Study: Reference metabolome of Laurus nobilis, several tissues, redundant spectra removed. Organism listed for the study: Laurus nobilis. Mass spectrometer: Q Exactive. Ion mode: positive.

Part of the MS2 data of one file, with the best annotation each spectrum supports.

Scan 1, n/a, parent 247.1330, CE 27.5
247.1326 28% = C15H19O3+ (precursor)
229.1226 47% = C15H17O2+
211.1118 17% = C15H15O+
201.1275 100% = C14H17O+
183.1171 62% = C14H15+
173.1325 18% = C13H17+
173.0969 12% = C12H13O+
168.0937 21% = C13H12+•
159.1171 13% = C12H15+
159.0806 19% = C11H11O+
157.1014 29% = C12H13+
155.0856 42% = C12H11+
153.0700 16% = C12H9+
145.1014 20% = C11H13+
145.0649 13% = C10H9O+
143.0858 18% = C11H11+
142.0781 11% = C11H10+•
141.0700 20% = C11H9+
131.0857 41% = C10H11+
129.0701 28% = C10H9+
119.0858 20% = C9H11+
117.0703 26% = C9H9+
107.0860 23% = C8H11+
105.0703 31% = C8H9+
93.0705 19% = C7H9+
91.0548 34% = C7H7+
81.0706 16% = C6H9+
79.0550 23% = C6H7+
Ion formula C15H19O3+; adduct and structure open.

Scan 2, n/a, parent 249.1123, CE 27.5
249.1124 100% = C14H17O4+ (precursor)
231.1376 4%
231.1017 7% = C14H15O3+
204.0783 14% = C12H12O3+•
203.0704 6% = C12H11O3+
189.0911 10% = C12H13O2+
187.0755 16% = C12H11O2+
173.0601 4% = C11H9O2+
171.0804 7% = C12H11O+
170.0728 9% = C12H10O+•
161.0963 8% = C11H13O+
161.0600 4% = C10H9O2+
159.0806 28% = C11H11O+
157.0651 10% = C11H9O+
145.0649 5% = C10H9O+
144.0571 10% = C10H8O+•
143.0858 6% = C11H11+
142.0781 4% = C11H10+•
141.0700 11% = C11H9+
133.0653 4% = C9H9O+
131.0858 19% = C10H11+
129.0701 21% = C10H9+
128.0623 10% = C10H8+•
117.0703 4% = C9H9+
116.0626 4% = C9H8+•
115.0546 6% = C9H7+
105.0702 6% = C8H9+
91.0549 7% = C7H7+
Ion formula C14H17O4+; adduct and structure open.

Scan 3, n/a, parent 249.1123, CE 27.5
249.1124 100% = C14H17O4+ (precursor)
231.1021 8% = C14H15O3+
216.0784 4% = C13H12O3+•
204.0782 13% = C12H12O3+•
203.0705 6% = C12H11O3+
189.0913 9% = C12H13O2+
187.0756 19% = C12H11O2+
174.0682 3% = C11H10O2+•
173.0601 4% = C11H9O2+
171.0805 6% = C12H11O+
170.0728 8% = C12H10O+•
161.0965 7% = C11H13O+
161.0601 4% = C10H9O2+
159.0807 30% = C11H11O+
157.0649 10% = C11H9O+
145.0651 6% = C10H9O+
144.0571 10% = C10H8O+•
142.0778 4% = C11H10+•
141.0700 10% = C11H9+
133.0648 3% = C9H9O+
131.0858 17% = C10H11+
131.0496 3% = C9H7O+
129.0702 22% = C10H9+
128.0623 11% = C10H8+•
116.0624 4% = C9H8+•
115.0548 5% = C9H7+
105.0706 4% = C8H9+
91.0549 7% = C7H7+
Ion formula C14H17O4+; adduct and structure open.

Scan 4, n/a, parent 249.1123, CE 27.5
249.1123 100% = C14H17O4+ (precursor)
231.1379 12%
231.1026 7% = C14H15O3+
204.0783 15% = C12H12O3+•
203.0703 6% = C12H11O3+
189.0911 10% = C12H13O2+
187.0754 19% = C12H11O2+
185.1329 5%
173.0599 5% = C11H9O2+
171.0806 7% = C12H11O+
170.0727 8% = C12H10O+•
161.0961 8% = C11H13O+
159.0806 28% = C11H11O+
157.0648 10% = C11H9O+
145.1015 5% = C11H13+
145.0649 6% = C10H9O+
144.0570 10% = C10H8O+•
143.0855 7% = C11H11+
141.0699 10% = C11H9+
133.1014 5% = C10H13+
131.0858 21% = C10H11+
129.0701 23% = C10H9+
128.0623 12% = C10H8+•
119.0858 8% = C9H11+
115.0544 6% = C9H7+
107.0860 8% = C8H11+
105.0703 11% = C8H9+
91.0548 12% = C7H7+
Ion formula C14H17O4+; adduct and structure open.

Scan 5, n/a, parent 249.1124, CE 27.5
249.1125 100% = C14H17O4+ (precursor)
231.1017 7% = C14H15O3+
216.0785 3% = C13H12O3+•
204.0784 14% = C12H12O3+•
203.0706 6% = C12H11O3+
189.0914 8% = C12H13O2+
187.0756 19% = C12H11O2+
175.0759 3% = C11H11O2+
173.0596 3% = C11H9O2+
172.0518 3% = C11H8O2+•
171.0804 6% = C12H11O+
170.0727 7% = C12H10O+•
161.0964 6% = C11H13O+
161.0597 3% = C10H9O2+
159.0807 28% = C11H11O+
157.0651 8% = C11H9O+
145.0648 5% = C10H9O+
144.0571 9% = C10H8O+•
143.0860 3% = C11H11+
141.0698 8% = C11H9+
131.0858 18% = C10H11+
129.0701 20% = C10H9+
128.0623 9% = C10H8+•
117.0704 3% = C9H9+
116.0626 3% = C9H8+•
115.0546 5% = C9H7+
105.0704 3% = C8H9+
91.0548 7% = C7H7+
Ion formula C14H17O4+; adduct and structure open.

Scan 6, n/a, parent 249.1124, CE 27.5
249.1125 100% = C14H17O4+ (precursor)
231.1021 9% = C14H15O3+
221.1167 4%
204.0786 12% = C12H12O3+•
203.0705 5% = C12H11O3+
189.0914 9% = C12H13O2+
189.0546 4% = C11H9O3+
187.0756 20% = C12H11O2+
173.0603 4% = C11H9O2+
171.0806 6% = C12H11O+
170.0729 8% = C12H10O+•
161.0964 7% = C11H13O+
161.0602 4% = C10H9O2+
159.0807 29% = C11H11O+
157.0650 9% = C11H9O+
145.0649 7% = C10H9O+
144.0573 11% = C10H8O+•
143.0857 4% = C11H11+
142.0779 3% = C11H10+•
141.0700 10% = C11H9+
131.0858 18% = C10H11+
129.0702 21% = C10H9+
128.0624 10% = C10H8+•
117.0705 4% = C9H9+
116.0625 4% = C9H8+•
115.0545 6% = C9H7+
105.0703 5% = C8H9+
91.0549 8% = C7H7+
Ion formula C14H17O4+; adduct and structure open.

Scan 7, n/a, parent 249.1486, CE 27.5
249.1490 77% = C15H21O3+ (precursor)
231.1384 91% = C15H19O2+
213.1275 38% = C15H17O+
203.1434 38% = C14H19O+
195.1171 27% = C15H15+
191.1069 19% = C12H15O2+
189.1279 21% = C13H17O+
185.1328 58% = C14H17+
173.0964 83% = C12H13O+
171.1174 21% = C13H15+
161.0965 22% = C11H13O+
159.1172 23% = C12H15+
159.0808 16% = C11H11O+
157.1013 25% = C12H13+
147.0806 26% = C10H11O+
145.1014 100% = C11H13+
143.0858 38% = C11H11+
133.1015 25% = C10H13+
131.0859 36% = C10H11+
129.0703 31% = C10H9+
119.0859 60% = C9H11+
117.0704 25% = C9H9+
107.0861 27% = C8H11+
105.0704 66% = C8H9+
95.0861 26% = C7H11+
93.0705 37% = C7H9+
91.0549 42% = C7H7+
81.0705 19% = C6H9+
Likely formula C15H20O3 ([M+H]+, ion C15H21O3+).

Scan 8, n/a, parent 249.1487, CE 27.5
249.1489 100% = C15H21O3+ (precursor)
231.1382 49% = C15H19O2+
213.1275 28% = C15H17O+
203.1435 24% = C14H19O+
195.1172 58% = C15H15+
193.0864 20% = C11H13O3+
189.1273 14% = C13H17O+
185.1328 75% = C14H17+
180.0941 15% = C14H12+•
175.0759 22% = C11H11O2+
159.1172 51% = C12H15+
157.1014 33% = C12H13+
157.0650 20%
155.0857 15% = C12H11+
147.0806 42% = C10H11O+
145.1013 73% = C11H13+
143.0858 36% = C11H11+
133.1015 14% = C10H13+
131.0859 29% = C10H11+
129.0701 23% = C10H9+
119.0860 87% = C9H11+
117.0702 29% = C9H9+
105.0704 52% = C8H9+
95.0861 21% = C7H11+
93.0705 24% = C7H9+
91.0549 45% = C7H7+
81.0706 21% = C6H9+
79.0549 14% = C6H7+
Likely formula C15H20O3 ([M+H]+, ion C15H21O3+). Class: Prenol lipids.

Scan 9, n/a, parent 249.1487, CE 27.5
249.1488 67% = C15H21O3+ (precursor)
231.1381 89% = C15H19O2+
213.1278 34% = C15H17O+
204.0780 39%
203.1435 54% = C14H19O+
189.1277 30% = C13H17O+
189.0912 38% = C12H13O2+
187.0755 71% = C12H11O2+
185.1328 82% = C14H17+
171.1170 40% = C13H15+
161.0961 38% = C11H13O+
159.1169 37% = C12H15+
159.0808 100% = C11H11O+
157.1014 32% = C12H13+
157.0650 43%
145.1014 55% = C11H13+
144.0571 35% = C10H8O+•
143.0857 77% = C11H11+
142.0779 30% = C11H10+•
141.0699 42%
131.0858 92% = C10H11+
129.0702 92% = C10H9+
128.0625 44% = C10H8+•
119.0859 37% = C9H11+
117.0703 31% = C9H9+
105.0705 79% = C8H9+
91.0549 56% = C7H7+
81.0706 31% = C6H9+
Ion C15H21O3+; neutral C15H20O3, RDBE 6; structure open.

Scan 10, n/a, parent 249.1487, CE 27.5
249.1490 30% = C15H21O3+ (precursor)
231.1388 28% = C15H19O2+
213.1279 13% = C15H17O+
203.1442 12% = C14H19O+
195.1178 14% = C15H15+
185.1327 40% = C14H17+
175.0754 12% = C11H11O2+
161.0964 73% = C11H13O+
159.1171 14% = C12H15+
157.1015 30% = C12H13+
147.0807 26% = C10H11O+
145.1013 29% = C11H13+
143.0858 40% = C11H11+
142.0779 17% = C11H10+•
133.1013 87% = C10H13+
131.0857 34% = C10H11+
129.0699 23% = C10H9+
128.0621 12% = C10H8+•
119.0859 34% = C9H11+
117.0703 24% = C9H9+
115.0544 11% = C9H7+
107.0860 18% = C8H11+
105.0704 100% = C8H9+
95.0863 19% = C7H11+
93.0705 24% = C7H9+
91.0549 98% = C7H7+
81.0706 32% = C6H9+
79.0551 17% = C6H7+
Likely formula C15H20O3 ([M+H]+, ion C15H21O3+). Class: Prenol lipids.
Possible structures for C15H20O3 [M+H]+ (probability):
- CC1=CCCC(C)C(=O)C=C2C(C1)OC(=O)C2C (0.07)
- parthenolide, C=C1C(=O)OC2C1CCC(C)=CCCC1(C)OC21 (0.05)
- not listed (0.88)

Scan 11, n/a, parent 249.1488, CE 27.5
249.1488 33% = C15H21O3+ (precursor)
231.1382 100% = C15H19O2+
213.1277 22% = C15H17O+
203.1434 24% = C14H19O+
187.0754 27% = C12H11O2+
185.1328 50% = C14H17+
171.0805 18% = C12H11O+
161.0964 19% = C11H13O+
159.1172 19% = C12H15+
159.0807 37% = C11H11O+
157.1013 26% = C12H13+
157.0651 20%
149.1328 25% = C11H17+
145.1012 30% = C11H13+
143.0858 40% = C11H11+
142.0781 17% = C11H10+•
133.1015 18% = C10H13+
131.0858 48% = C10H11+
129.0700 45% = C10H9+
128.0621 28% = C10H8+•
119.0859 25% = C9H11+
117.0704 21% = C9H9+
107.0863 20% = C8H11+
105.0705 42% = C8H9+
93.0704 22% = C7H9+
91.0549 34% = C7H7+
83.0135 29% = C4H3O2+
81.0707 20% = C6H9+
Likely formula C15H20O3 ([M+H]+, ion C15H21O3+).
Possible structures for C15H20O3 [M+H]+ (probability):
- CC1=CCCC(C)C(=O)C=C2C(C1)OC(=O)C2C (0.07)
- parthenolide, C=C1C(=O)OC2C1CCC(C)=CCCC1(C)OC21 (0.05)
- not listed (0.88)

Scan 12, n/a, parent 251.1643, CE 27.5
251.1643 100% = C15H23O3+ (precursor)
233.1537 20% = C15H21O2+
205.1587 8% = C14H21O+
191.1431 4% = C13H19O+
165.0911 6% = C10H13O2+
163.1117 8% = C11H15O+
151.0755 95% = C9H11O2+
149.0961 5% = C10H13O+
145.1010 7% = C11H13+
133.1011 4% = C10H13+
131.0860 5% = C10H11+
123.0807 69% = C8H11O+
121.1014 5% = C9H13+
119.0858 21% = C9H11+
107.0859 6% = C8H11+
105.0701 9% = C8H9+
98.9847 37%
95.0861 57% = C7H11+
93.0705 21% = C7H9+
91.0549 5% = C7H7+
81.0707 13% = C6H9+
79.0549 6% = C6H7+
69.0706 5% = C5H9+
67.0551 7% = C5H7+
The ion is best explained as C15H23O3+.
